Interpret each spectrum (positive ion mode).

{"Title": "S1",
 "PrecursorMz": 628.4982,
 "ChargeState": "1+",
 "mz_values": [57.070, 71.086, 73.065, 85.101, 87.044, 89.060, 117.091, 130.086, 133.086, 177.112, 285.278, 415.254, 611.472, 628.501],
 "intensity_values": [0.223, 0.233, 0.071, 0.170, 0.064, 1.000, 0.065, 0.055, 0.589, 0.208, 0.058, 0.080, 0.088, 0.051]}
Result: Ion formula C32H70NO10+; adduct and structure open. Likely class: Organooxygen compounds. tR 483 s.
Assigned peaks: 628.501 C32H70NO10+ (precursor); 611.472 C32H67O10+; 415.254 C18H39O10+; 285.278 C18H37O2+; 177.112 C8H17O4+; 133.086 C6H13O3+; 117.091 C6H13O2+; 89.060 C4H9O2+; 87.044 C4H7O2+; 85.101 C6H13+; 73.065 C4H9O+; 71.086 C5H11+; 57.070 C4H9+

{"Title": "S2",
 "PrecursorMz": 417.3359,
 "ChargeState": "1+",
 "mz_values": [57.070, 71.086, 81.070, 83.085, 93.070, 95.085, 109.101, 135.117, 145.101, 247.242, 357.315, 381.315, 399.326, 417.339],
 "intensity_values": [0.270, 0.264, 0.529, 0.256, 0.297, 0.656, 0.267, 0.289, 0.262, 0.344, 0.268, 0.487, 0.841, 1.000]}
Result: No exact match. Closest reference: cholestan-6-oxo-3,5-diol (LMST01010126), CC(C)CCCC(C)C1CCC2C3CC(=O)C4(O)CC(O)CCC4(C)C3CCC12C ([M+H-H2O]+ 401.3414), shifted by +15.9949 (+O). That gives C27H45O3+. Treat the relationship as a lead only. tR 475 s.
Assigned peaks: 417.339 C27H45O3+ (precursor); 399.326 C27H43O2+; 381.315 C27H41O+; 145.101 C11H13+; 135.117 C10H15+; 109.101 C8H13+; 95.085 C7H11+; 93.070 C7H9+; 83.085 C6H11+; 81.070 C6H9+; 71.086 C5H11+; 57.070 C4H9+

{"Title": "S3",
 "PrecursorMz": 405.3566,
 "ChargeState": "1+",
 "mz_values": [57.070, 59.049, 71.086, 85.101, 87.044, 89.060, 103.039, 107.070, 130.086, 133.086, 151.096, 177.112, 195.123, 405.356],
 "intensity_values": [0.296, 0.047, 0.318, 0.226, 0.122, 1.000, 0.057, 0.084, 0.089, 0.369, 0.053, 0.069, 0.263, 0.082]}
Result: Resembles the [M+H]+ spectrum of 3,6,9,12-Tetraoxatetracosan-1-ol (CCCCCCCCCCCCOCCOCCOCCOCCO, m/z 363.3105); the precursor differs by +C3H6. So [M+H]+ of C23H48O5. Reads as C3H6 more (longer chain). The formula is firmer than the structure. tR 484 s.
Assigned peaks: 405.356 C23H49O5+ (precursor); 195.123 C8H19O5+; 151.096 C6H15O4+; 107.070 C4H11O3+; 87.044 C4H7O2+; 85.101 C6H13+; 71.086 C5H11+; 57.070 C4H9+

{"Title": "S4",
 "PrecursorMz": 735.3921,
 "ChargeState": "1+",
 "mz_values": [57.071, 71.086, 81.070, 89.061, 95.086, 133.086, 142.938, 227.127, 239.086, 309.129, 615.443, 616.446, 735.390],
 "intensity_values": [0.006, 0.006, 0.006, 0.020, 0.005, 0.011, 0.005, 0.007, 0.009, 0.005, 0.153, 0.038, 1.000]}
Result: Unknown. tR 463 s.

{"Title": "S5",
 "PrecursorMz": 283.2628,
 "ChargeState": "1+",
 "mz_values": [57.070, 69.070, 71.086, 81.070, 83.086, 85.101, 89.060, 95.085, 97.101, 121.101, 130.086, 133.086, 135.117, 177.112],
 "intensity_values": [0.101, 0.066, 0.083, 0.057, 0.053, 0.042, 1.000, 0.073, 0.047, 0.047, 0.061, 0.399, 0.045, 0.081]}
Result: Ion formula C18H35O2+; adduct and structure open. Possibly formed in the source. tR 453 s.
Assigned peaks: 135.117 C10H15+; 121.101 C9H13+; 97.101 C7H13+; 95.085 C7H11+; 85.101 C6H13+; 83.086 C6H11+; 81.070 C6H9+; 71.086 C5H11+; 69.070 C5H9+; 57.070 C4H9+

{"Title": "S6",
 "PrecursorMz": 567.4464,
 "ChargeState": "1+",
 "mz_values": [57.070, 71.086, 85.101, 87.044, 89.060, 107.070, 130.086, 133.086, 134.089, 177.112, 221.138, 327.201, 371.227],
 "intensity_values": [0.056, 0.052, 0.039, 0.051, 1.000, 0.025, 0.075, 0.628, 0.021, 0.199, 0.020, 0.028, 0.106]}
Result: Likely formula C30H62O9 ([M+H]+, ion C30H63O9+). tR 474 s.
Assigned peaks: 371.227 C16H35O9+; 177.112 C8H17O4+; 133.086 C6H13O3+; 89.060 C4H9O2+; 87.044 C4H7O2+; 71.086 C5H11+; 57.070 C4H9+
Candidates for C30H62O9 [M+H]+, with the chance of each: CCCCCCCCCCCCCCOCCOCCOCCOCCOCCOCCOCCOCCO (0.30); none of these (0.70)

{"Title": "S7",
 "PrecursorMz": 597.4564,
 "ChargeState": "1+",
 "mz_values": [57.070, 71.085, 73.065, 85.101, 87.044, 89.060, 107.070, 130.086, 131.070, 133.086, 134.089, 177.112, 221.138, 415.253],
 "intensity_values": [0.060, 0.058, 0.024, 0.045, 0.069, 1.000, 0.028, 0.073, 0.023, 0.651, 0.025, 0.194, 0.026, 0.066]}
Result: Likely formula C31H64O10 ([M+H]+, ion C31H65O10+). tR 450 s.
Assigned peaks: 415.253 C18H39O10+; 177.112 C8H17O4+; 133.086 C6H13O3+; 89.060 C4H9O2+; 87.044 C4H7O2+; 85.101 C6H13+; 71.085 C5H11+; 57.070 C4H9+
Candidates for C31H64O10 [M+H]+, with the chance of each: CCCCCCCCCCCCCOCCOCCOCCOCCOCCOCCOCCOCCOCCO (0.15); none of these (0.85)

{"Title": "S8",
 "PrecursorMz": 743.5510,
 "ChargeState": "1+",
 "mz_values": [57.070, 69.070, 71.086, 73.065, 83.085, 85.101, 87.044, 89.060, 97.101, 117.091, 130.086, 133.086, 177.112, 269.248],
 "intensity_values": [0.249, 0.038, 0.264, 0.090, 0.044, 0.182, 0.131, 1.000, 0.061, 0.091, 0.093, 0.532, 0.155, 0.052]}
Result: Ion formula C38H79O13+; adduct and structure open. Likely class: Organooxygen compounds. tR 475 s.
Assigned peaks: 269.248 C17H33O2+; 177.112 C8H17O4+; 133.086 C6H13O3+; 117.091 C6H13O2+; 97.101 C7H13+; 89.060 C4H9O2+; 87.044 C4H7O2+; 85.101 C6H13+; 83.085 C6H11+; 73.065 C4H9O+; 71.086 C5H11+; 57.070 C4H9+

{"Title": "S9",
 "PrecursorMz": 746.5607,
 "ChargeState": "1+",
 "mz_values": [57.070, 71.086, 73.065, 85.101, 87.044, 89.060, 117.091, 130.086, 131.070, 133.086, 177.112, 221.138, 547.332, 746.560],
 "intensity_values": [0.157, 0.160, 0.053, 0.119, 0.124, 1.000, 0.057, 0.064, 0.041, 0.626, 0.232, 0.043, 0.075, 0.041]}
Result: Likely formula C37H76O13 ([M+NH4]+, ion C37H80NO13+). Likely class: Organooxygen compounds. tR 452 s.
Assigned peaks: 746.560 C37H80NO13+ (precursor); 547.332 C24H51O13+; 221.138 C10H21O5+; 177.112 C8H17O4+; 133.086 C6H13O3+; 131.070 C6H11O3+; 117.091 C6H13O2+; 89.060 C4H9O2+; 87.044 C4H7O2+; 85.101 C6H13+; 73.065 C4H9O+; 71.086 C5H11+; 57.070 C4H9+
Candidates for C37H76O13 [M+NH4]+, with the chance of each: CCCCCCCCCCCCCOCCOCCOCCOCCOCCOCCOCCOCCOCCOCCOCCOCCO (0.30); CC(C)CCCCCCCCCCOCCOCCOCCOCCOCCOCCOCCOCCOCCOCCOCCOCCO (0.06); none of these (0.64)

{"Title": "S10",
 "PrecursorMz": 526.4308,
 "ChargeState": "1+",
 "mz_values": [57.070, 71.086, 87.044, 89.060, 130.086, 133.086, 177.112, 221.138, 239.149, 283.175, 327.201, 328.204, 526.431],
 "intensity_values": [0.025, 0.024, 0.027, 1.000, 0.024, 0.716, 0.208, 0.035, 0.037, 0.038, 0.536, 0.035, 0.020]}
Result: Likely formula C27H56O8 ([M+NH4]+, ion C27H60NO8+). Likely class: Organooxygen compounds. tR 454 s.
Assigned peaks: 526.431 C27H60NO8+ (precursor); 327.201 C14H31O8+
Candidates for C27H56O8 [M+NH4]+, with the chance of each: CCCCCCCCCCCCCOCCOCCOCCOCCOCCOCCOCCO (0.19); CCCCCCCCCCCC(C)OCCOCCOCCOCCOCCOCCOCCO (in silico) (0.10); none of these (0.71)

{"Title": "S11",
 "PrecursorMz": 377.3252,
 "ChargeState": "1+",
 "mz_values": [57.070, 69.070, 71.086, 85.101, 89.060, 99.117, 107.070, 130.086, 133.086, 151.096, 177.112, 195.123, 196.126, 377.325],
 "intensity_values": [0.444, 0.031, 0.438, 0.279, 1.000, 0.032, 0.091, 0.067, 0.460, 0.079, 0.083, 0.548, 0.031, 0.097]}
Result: Ion formula C21H45O5+; adduct and structure open. Likely class: Organooxygen compounds. tR 449 s.
Assigned peaks: 377.325 C21H45O5+ (precursor); 195.123 C8H19O5+; 151.096 C6H15O4+; 107.070 C4H11O3+; 85.101 C6H13+; 71.086 C5H11+; 57.070 C4H9+

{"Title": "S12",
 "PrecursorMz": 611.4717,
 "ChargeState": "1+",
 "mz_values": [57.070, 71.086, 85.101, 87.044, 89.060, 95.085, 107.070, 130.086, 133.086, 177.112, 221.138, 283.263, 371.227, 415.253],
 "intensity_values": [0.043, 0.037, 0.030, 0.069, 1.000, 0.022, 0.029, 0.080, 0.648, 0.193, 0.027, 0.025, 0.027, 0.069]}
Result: Likely formula C32H66O10 ([M+H]+, ion C32H67O10+). Likely class: Organooxygen compounds. tR 473 s.
Assigned peaks: 415.253 C18H39O10+; 177.112 C8H17O4+; 133.086 C6H13O3+; 89.060 C4H9O2+; 87.044 C4H7O2+; 57.070 C4H9+
Candidates for C32H66O10 [M+H]+, with the chance of each: CCCCCCCCCCCCCCOCCOCCOCCOCCOCCOCCOCCOCCOCCO (0.28); none of these (0.72)

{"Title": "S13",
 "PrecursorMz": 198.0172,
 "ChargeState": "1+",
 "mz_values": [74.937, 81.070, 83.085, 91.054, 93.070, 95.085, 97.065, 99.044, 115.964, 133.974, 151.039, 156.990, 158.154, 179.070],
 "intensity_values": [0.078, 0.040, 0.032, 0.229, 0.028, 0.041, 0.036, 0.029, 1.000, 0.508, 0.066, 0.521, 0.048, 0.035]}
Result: Unassigned. tR 466 s.

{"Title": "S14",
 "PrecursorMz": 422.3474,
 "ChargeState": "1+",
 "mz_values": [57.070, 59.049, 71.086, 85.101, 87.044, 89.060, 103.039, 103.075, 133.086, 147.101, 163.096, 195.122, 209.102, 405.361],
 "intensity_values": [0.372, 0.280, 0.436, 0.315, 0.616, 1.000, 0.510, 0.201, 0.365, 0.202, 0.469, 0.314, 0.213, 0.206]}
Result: Likely formula C22H44O6 ([M+NH4]+, ion C22H48NO6+). tR 483 s.
Assigned peaks: 209.102 C8H17O6+; 195.122 C8H19O5+; 163.096 C7H15O4+; 147.101 C7H15O3+; 103.075 C5H11O2+; 103.039 C4H7O3+; 87.044 C4H7O2+; 85.101 C6H13+; 71.086 C5H11+; 59.049 C3H7O+; 57.070 C4H9+

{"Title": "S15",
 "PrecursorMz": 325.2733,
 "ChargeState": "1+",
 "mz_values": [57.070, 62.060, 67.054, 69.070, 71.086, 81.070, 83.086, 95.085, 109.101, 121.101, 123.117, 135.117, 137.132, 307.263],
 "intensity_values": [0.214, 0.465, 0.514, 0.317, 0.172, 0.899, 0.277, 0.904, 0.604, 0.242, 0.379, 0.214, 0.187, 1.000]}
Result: Ion formula C20H37O3+; adduct and structure open. tR 459 s.
Assigned peaks: 307.263 C20H35O2+; 137.132 C10H17+; 135.117 C10H15+; 123.117 C9H15+; 121.101 C9H13+; 109.101 C8H13+; 95.085 C7H11+; 83.086 C6H11+; 81.070 C6H9+; 71.086 C5H11+; 69.070 C5H9+; 67.054 C5H7+; 57.070 C4H9+

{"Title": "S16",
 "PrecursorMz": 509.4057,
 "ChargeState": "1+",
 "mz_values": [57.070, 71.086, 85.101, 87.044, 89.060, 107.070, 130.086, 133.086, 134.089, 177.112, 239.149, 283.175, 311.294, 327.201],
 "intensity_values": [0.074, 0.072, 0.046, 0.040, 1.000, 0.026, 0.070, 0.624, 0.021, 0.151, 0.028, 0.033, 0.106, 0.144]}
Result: Likely formula C27H56O8 ([M+H]+, ion C27H57O8+). Likely class: Organooxygen compounds. tR 452 s.
Assigned peaks: 327.201 C14H31O8+; 87.044 C4H7O2+; 85.101 C6H13+; 71.086 C5H11+; 57.070 C4H9+
Candidates for C27H56O8 [M+H]+, with the chance of each: CCCCCCCCCCCCCOCCOCCOCCOCCOCCOCCOCCO (0.17); CCCCCCCCCCCC(C)OCCOCCOCCOCCOCCOCCOCCO (in silico) (0.08); CC(C)CCCCCCCCCCOCCOCCOCCOCCOCCOCCOCCO (0.04); none of these (0.71)

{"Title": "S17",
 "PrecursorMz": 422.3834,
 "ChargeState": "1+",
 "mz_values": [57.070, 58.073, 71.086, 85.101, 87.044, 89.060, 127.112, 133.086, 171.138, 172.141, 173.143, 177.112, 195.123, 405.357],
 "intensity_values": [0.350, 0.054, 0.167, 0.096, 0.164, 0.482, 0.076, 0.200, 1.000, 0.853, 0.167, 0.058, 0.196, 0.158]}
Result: Likely formula C23H48O5 ([M+NH4]+, ion C23H52NO5+). Likely class: Organooxygen compounds. tR 487 s.
Assigned peaks: 405.357 C23H49O5+; 195.123 C8H19O5+; 171.138 C10H19O2+; 127.112 C8H15O+; 87.044 C4H7O2+; 85.101 C6H13+; 71.086 C5H11+; 57.070 C4H9+
Candidates for C23H48O5 [M+NH4]+, with the chance of each: 2-[2-[2-(2-pentadecoxyethoxy)ethoxy]ethoxy]ethanol, CCCCCCCCCCCCCCCOCCOCCOCCOCCO (0.39); none of these (0.61)

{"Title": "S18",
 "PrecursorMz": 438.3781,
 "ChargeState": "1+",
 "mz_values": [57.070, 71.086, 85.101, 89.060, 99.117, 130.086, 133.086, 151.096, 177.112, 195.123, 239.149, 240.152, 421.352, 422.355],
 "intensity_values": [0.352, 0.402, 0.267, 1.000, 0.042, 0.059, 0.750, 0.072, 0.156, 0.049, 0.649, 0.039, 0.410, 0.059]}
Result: Likely formula C23H48O6 ([M+NH4]+, ion C23H52NO6+). Likely class: Organooxygen compounds. tR 447 s.
Assigned peaks: 421.352 C23H49O6+; 239.149 C10H23O6+; 195.123 C8H19O5+; 151.096 C6H15O4+; 99.117 C7H15+; 85.101 C6H13+; 71.086 C5H11+; 57.070 C4H9+
Candidates for C23H48O6 [M+NH4]+, with the chance of each: 2-[2-[2-[2-(2-tridecoxyethoxy)ethoxy]ethoxy]ethoxy]ethanol, CCCCCCCCCCCCCOCCOCCOCCOCCOCCO (0.30); none of these (0.70)

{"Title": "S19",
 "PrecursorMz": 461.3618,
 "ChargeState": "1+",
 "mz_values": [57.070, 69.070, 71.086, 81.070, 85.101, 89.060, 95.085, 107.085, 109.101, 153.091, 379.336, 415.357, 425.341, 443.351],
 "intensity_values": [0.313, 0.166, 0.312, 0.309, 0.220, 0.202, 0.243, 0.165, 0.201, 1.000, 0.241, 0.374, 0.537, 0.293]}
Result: Ion formula C29H49O4+; adduct and structure open. Likely class: Steroids and steroid derivatives. tR 478 s.
Assigned peaks: 443.351 C29H47O3+; 425.341 C29H45O2+; 415.357 C28H47O2+; 379.336 C28H43+; 153.091 C9H13O2+; 109.101 C8H13+; 107.085 C8H11+; 95.085 C7H11+; 85.101 C6H13+; 81.070 C6H9+; 71.086 C5H11+; 69.070 C5H9+; 57.070 C4H9+

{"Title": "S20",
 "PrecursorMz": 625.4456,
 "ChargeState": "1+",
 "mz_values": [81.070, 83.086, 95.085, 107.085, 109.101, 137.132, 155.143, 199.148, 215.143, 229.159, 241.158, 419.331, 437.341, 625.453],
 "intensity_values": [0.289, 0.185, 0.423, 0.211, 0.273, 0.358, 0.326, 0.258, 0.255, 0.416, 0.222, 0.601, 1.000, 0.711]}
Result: Unassigned. tR 475 s.

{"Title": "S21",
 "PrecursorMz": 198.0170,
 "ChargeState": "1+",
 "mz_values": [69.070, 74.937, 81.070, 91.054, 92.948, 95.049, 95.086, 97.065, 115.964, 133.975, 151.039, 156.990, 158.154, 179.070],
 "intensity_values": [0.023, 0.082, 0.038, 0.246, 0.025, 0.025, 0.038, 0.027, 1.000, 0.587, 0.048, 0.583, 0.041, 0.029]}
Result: Not annotated. tR 490 s.

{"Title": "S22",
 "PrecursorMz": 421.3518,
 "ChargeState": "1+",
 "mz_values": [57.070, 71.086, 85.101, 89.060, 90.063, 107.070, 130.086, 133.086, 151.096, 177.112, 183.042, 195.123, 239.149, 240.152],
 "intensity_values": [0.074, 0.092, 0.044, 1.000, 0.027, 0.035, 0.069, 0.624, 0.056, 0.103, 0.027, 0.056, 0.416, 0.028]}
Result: Likely formula C23H48O6 ([M+H]+, ion C23H49O6+). Likely class: Organooxygen compounds. tR 455 s.
Assigned peaks: 239.149 C10H23O6+; 195.123 C8H19O5+; 151.096 C6H15O4+; 85.101 C6H13+; 71.086 C5H11+; 57.070 C4H9+
Candidates for C23H48O6 [M+H]+, with the chance of each: 2-[2-[2-[2-(2-tridecoxyethoxy)ethoxy]ethoxy]ethoxy]ethanol, CCCCCCCCCCCCCOCCOCCOCCOCCOCCO (0.46); CC(C)CC(C)CC(C)CC(C)COCCOCCOCCOCCOCCO (0.04); CC(C)CC(C)CCCC(C)CCOCCOCCOCCOCCOCCO (0.03); none of these (0.47)

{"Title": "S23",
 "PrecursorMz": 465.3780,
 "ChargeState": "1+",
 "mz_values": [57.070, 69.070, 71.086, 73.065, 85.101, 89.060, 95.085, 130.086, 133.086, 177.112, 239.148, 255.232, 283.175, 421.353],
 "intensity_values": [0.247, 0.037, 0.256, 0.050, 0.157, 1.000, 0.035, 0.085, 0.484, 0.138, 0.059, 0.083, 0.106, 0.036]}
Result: Likely formula C25H52O7 ([M+H]+, ion C25H53O7+). Likely class: Organooxygen compounds. tR 464 s.
Assigned peaks: 283.175 C12H27O7+; 255.232 C16H31O2+; 239.148 C10H23O6+; 85.101 C6H13+; 73.065 C4H9O+; 71.086 C5H11+; 57.070 C4H9+
Candidates for C25H52O7 [M+H]+, with the chance of each: CCCCCCCCCCCCCOCCOCCOCCOCCOCCOCCO (0.30); CC(C)CCCCCCCCCCOCCOCCOCCOCCOCCOCCO (0.12); none of these (0.58)

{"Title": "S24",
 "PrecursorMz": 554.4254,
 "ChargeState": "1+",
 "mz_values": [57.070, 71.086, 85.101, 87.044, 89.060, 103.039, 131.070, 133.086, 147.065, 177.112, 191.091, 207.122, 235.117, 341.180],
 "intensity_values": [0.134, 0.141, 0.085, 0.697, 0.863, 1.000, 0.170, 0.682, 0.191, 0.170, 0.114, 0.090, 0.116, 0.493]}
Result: Likely formula C28H56O9 ([M+NH4]+, ion C28H60NO9+). Likely class: Carboxylic acids and derivatives. tR 474 s.
Assigned peaks: 341.180 C14H29O9+; 235.117 C10H19O6+; 207.122 C9H19O5+; 191.091 C8H15O5+; 177.112 C8H17O4+; 147.065 C6H11O4+; 133.086 C6H13O3+; 131.070 C6H11O3+; 103.039 C4H7O3+; 89.060 C4H9O2+; 87.044 C4H7O2+; 85.101 C6H13+; 71.086 C5H11+; 57.070 C4H9+

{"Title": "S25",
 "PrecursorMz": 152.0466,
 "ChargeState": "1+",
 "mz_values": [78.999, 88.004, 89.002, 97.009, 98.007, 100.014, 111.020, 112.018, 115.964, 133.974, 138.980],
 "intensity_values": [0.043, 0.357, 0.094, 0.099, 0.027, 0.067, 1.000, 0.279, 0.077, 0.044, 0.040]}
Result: No annotation. tR 479 s.

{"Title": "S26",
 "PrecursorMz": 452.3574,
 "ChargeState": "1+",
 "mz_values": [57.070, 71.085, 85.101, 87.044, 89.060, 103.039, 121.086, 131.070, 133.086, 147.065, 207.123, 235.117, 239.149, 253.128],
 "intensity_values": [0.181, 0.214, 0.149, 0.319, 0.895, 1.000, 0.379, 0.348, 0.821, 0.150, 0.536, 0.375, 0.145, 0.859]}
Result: Likely formula C23H46O7 ([M+NH4]+, ion C23H50NO7+). Likely class: Carboxylic acids and derivatives. tR 454 s.
Assigned peaks: 253.128 C10H21O7+; 239.149 C10H23O6+; 235.117 C10H19O6+; 207.123 C9H19O5+; 147.065 C6H11O4+; 133.086 C6H13O3+; 131.070 C6H11O3+; 121.086 C5H13O3+; 103.039 C4H7O3+; 89.060 C4H9O2+; 87.044 C4H7O2+; 85.101 C6H13+; 71.085 C5H11+; 57.070 C4H9+
Candidates for C23H46O7 [M+NH4]+, with the chance of each: CCCCCCCCCCCCCOCCOCCOCCOCCOCC(=O)O (0.30); CCCCCCCCCCCCCOC(=O)COCCOCCOCCOCCO (0.18); none of these (0.52)

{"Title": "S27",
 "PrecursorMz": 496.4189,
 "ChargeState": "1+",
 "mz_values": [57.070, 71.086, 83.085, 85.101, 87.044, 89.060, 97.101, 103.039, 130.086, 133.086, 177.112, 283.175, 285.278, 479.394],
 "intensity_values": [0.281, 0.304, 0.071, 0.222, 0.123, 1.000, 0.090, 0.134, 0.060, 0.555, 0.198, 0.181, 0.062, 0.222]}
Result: Likely formula C26H54O7 ([M+NH4]+, ion C26H58NO7+). Likely class: Organooxygen compounds. tR 463 s.
Assigned peaks: 479.394 C26H55O7+; 283.175 C12H27O7+; 103.039 C4H7O3+; 97.101 C7H13+; 87.044 C4H7O2+; 85.101 C6H13+; 83.085 C6H11+; 71.086 C5H11+; 57.070 C4H9+
Candidates for C26H54O7 [M+NH4]+, with the chance of each: 3,6,9,12,15,18-Hexaoxadotriacontan-1-ol, CCCCCCCCCCCCCCOCCOCCOCCOCCOCCOCCO (0.48); none of these (0.52)

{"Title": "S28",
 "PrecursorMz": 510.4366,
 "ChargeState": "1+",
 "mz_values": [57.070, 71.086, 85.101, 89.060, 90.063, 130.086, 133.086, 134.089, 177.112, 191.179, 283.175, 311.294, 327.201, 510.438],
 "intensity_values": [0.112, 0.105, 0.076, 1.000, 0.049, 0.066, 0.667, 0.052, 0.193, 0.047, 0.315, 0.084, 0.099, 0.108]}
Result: Likely formula C27H56O7 ([M+NH4]+, ion C27H60NO7+). Likely class: Organooxygen compounds. tR 457 s.
Assigned peaks: 510.438 C27H60NO7+ (precursor); 283.175 C12H27O7+; 191.179 C14H23+; 85.101 C6H13+; 71.086 C5H11+; 57.070 C4H9+
Candidates for C27H56O7 [M+NH4]+, with the chance of each: CCCCCCCCCCCCCCCOCCOCCOCCOCCOCCOCCO (0.50); none of these (0.50)

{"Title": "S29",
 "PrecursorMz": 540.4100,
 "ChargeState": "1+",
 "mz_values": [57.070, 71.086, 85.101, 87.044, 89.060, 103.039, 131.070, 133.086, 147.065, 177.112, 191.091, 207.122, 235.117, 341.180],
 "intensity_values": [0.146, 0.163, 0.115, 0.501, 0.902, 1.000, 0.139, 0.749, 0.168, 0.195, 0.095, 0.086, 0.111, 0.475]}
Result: Likely formula C27H54O9 ([M+NH4]+, ion C27H58NO9+). Likely class: Carboxylic acids and derivatives. tR 453 s.
Assigned peaks: 341.180 C14H29O9+; 235.117 C10H19O6+; 207.122 C9H19O5+; 191.091 C8H15O5+; 177.112 C8H17O4+; 147.065 C6H11O4+; 133.086 C6H13O3+; 131.070 C6H11O3+; 103.039 C4H7O3+; 89.060 C4H9O2+; 87.044 C4H7O2+; 85.101 C6H13+; 71.086 C5H11+; 57.070 C4H9+
Candidates for C27H54O9 [M+NH4]+, with the chance of each: CCCCCCCCCCCCCOCCOCCOCCOCCOCCOCCOCC(=O)O (0.13); none of these (0.87)

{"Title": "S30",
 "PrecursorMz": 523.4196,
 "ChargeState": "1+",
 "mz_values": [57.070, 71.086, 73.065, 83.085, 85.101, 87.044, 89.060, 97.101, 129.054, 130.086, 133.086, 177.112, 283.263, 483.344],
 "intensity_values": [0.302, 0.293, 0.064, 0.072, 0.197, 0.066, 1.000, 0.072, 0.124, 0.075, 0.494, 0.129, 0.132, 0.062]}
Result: Likely formula C28H58O8 ([M+H]+, ion C28H59O8+). Likely class: Organooxygen compounds. tR 486 s.
Assigned peaks: 283.263 C18H35O2+; 129.054 C6H9O3+; 97.101 C7H13+; 87.044 C4H7O2+; 85.101 C6H13+; 83.085 C6H11+; 73.065 C4H9O+; 71.086 C5H11+; 57.070 C4H9+
Candidates for C28H58O8 [M+H]+, with the chance of each: CCCCCCCCCCCCCCOCCOCCOCCOCCOCCOCCOCCO (0.48); CCCCCCCCCCCC(C)COCCOCCOCCOCCOCCOCCOCCO (in silico) (0.03); none of these (0.49)

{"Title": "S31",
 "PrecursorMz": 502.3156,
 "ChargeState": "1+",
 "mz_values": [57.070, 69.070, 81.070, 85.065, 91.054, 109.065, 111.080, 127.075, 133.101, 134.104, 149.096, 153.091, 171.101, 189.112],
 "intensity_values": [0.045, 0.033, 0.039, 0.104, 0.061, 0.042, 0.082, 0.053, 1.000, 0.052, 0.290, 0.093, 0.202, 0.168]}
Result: [M+NH4]+ of C29H40O6; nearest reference CCCc1ccc(C2OC(C(O)CO)C3OC(c4ccc(CCC)cc4)OC(CCC)C3O2)cc1, or a close isomer. Compound class: Benzenoids / Benzene and substituted derivatives. tR 457 s.
Assigned peaks: 189.112 C9H17O4+; 171.101 C9H15O3+; 153.091 C9H13O2+; 149.096 C10H13O+; 133.101 C10H13+; 109.065 C7H9O+; 91.054 C7H7+; 85.065 C5H9O+

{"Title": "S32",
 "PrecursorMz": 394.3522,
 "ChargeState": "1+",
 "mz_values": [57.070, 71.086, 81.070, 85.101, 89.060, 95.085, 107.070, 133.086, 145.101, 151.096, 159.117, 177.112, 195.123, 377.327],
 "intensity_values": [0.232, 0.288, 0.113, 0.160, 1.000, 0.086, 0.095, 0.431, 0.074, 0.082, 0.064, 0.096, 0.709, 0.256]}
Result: Likely formula C21H44O5 ([M+NH4]+, ion C21H48NO5+). Likely class: Organooxygen compounds. tR 468 s.
Assigned peaks: 377.327 C21H45O5+; 195.123 C8H19O5+; 159.117 C12H15+; 151.096 C6H15O4+; 145.101 C11H13+; 107.070 C4H11O3+; 95.085 C7H11+; 85.101 C6H13+; 81.070 C6H9+; 71.086 C5H11+; 57.070 C4H9+
Candidates for C21H44O5 [M+NH4]+, with the chance of each: 2-[2-[2-(2-tridecoxyethoxy)ethoxy]ethoxy]ethanol, CCCCCCCCCCCCCOCCOCCOCCOCCO (0.30); 2-[2-[2-[2-(11-methyldodecoxy)ethoxy]ethoxy]ethoxy]ethanol, CC(C)CCCCCCCCCCOCCOCCOCCOCCO (0.05); none of these (0.65)

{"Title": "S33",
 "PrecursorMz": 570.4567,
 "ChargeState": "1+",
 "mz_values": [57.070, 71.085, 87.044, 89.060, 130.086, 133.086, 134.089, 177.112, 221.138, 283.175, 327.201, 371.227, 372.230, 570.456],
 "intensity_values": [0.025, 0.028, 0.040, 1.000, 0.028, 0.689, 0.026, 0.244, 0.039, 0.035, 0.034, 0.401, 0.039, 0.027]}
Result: Likely formula C29H60O9 ([M+NH4]+, ion C29H64NO9+). Likely class: Organooxygen compounds. tR 452 s.
Assigned peaks: 570.456 C29H64NO9+ (precursor); 371.227 C16H35O9+; 177.112 C8H17O4+; 133.086 C6H13O3+; 89.060 C4H9O2+; 87.044 C4H7O2+
Candidates for C29H60O9 [M+NH4]+, with the chance of each: CCCCCCCCCCCC(C)OCCOCCOCCOCCOCCOCCOCCOCCO (0.26); CCCCCCCCCCCCCOCCOCCOCCOCCOCCOCCOCCOCCO (0.14); CCCCCCCCCCC(CC)OCCOCCOCCOCCOCCOCCOCCOCCO (in silico) (0.04); CCCCCCC(CCCCCC)OCCOCCOCCOCCOCCOCCOCCOCCO (in silico) (0.03); none of these (0.53)

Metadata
Source given for the study: built environment
Mass spectrometer: Q Exactive
Preparation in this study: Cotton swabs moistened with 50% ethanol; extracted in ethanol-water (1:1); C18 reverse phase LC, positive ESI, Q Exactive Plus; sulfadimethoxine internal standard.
Extract: 50% ethanol
Method: C18 positive ESI Q Exactive Plus
Setting: research building
Material: linoleum surface swab
Surface location: floor_Office
Project: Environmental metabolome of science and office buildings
